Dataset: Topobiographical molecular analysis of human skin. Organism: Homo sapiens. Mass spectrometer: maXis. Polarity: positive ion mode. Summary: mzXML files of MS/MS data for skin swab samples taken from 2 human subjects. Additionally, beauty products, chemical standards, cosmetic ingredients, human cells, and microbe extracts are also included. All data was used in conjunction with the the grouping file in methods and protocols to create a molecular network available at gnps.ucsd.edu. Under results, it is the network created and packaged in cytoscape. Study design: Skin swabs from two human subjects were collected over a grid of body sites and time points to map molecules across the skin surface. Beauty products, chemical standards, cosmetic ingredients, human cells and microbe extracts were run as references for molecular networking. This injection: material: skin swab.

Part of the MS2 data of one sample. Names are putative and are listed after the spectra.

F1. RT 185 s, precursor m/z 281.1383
vs [50-100%]: 107.0477 [C7H7O+ loss of C8H14O4] 187.1102 [C13H15O+ loss of C2H6O4]
s [20-50%]: 133.0624 [C9H9O+ loss of C6H12O4] 147.0793 [C10H11O+ loss of C5H10O4] 183.0982 185.0444 [C8H9O5+ loss of C7H12] 268.0922
m [5-20%]: 109.0602 121.0614 148.0812 158.1052 161.0935 [C11H13O+ loss of C4H8O4] 165.1237 175.1109 [C12H15O+ loss of C3H6O4] 177.0072 188.1129 263.1283 [C15H19O4+ loss of H2O] 279.1166
F2. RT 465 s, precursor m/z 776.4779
vs [50-100%]: 201.1100 [C10H17O4+] 341.2664 [C20H37O4+] 401.2165 [C20H33O8+] 541.3716 [C30H53O8+]
s [20-50%]: 101.0564 111.0425 [C6H7O2+] 129.0515 183.0966 273.1656 [C14H25O5+] 274.1722 342.2690 402.2144 [C19H32NO8+] 601.3204 [C30H49O12+ loss of C9H21NO2] 602.3209 [C29H48NO12+ loss of C10H22O2] 741.4765 742.4677 759.4807 760.4922
F3. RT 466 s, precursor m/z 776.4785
vs [50-100%]: 201.1109 [C10H17O4+] 341.2659 [C20H37O4+] 401.2164 [C20H33O8+] 541.3702 [C30H53O8+] 759.4878
s [20-50%]: 111.0426 [C6H7O2+] 129.0534 [C6H9O3+] 273.1674 [C14H25O5+] 342.2657 [C19H36NO4+] 402.2188 [C30H28N+] 473.2691 [C24H41O9+] 741.4713 760.4886
m [5-20%]: 101.0609 [C5H9O2+] 183.0991 [C10H15O3+] 542.3760 601.3157 [C30H49O12+ loss of C9H21NO2] 742.4844
F4. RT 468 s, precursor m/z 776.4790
vs [50-100%]: 111.0428 [C6H7O2+] 201.1099 [C10H17O4+] 273.1685 [C14H25O5+] 341.2661 [C20H37O4+] 401.2147 [C20H33O8+] 473.2650 541.3708 [C30H53O8+] 759.4891 760.4841
s [20-50%]: 101.0571 169.0814 202.1150 269.2180 274.1665 [C13H24NO5+] 403.2175 [C16H35O11+] 601.3257 741.4792 742.4803

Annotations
F1 (281.1383): Composition C15H21O5+; not identified further.
F2 (776.4779): Composition C39H70NO14+; not identified further.
F3 (776.4785): Composition C39H70NO14+; not identified further.
F4 (776.4790): Composition C39H70NO14+; not identified further.
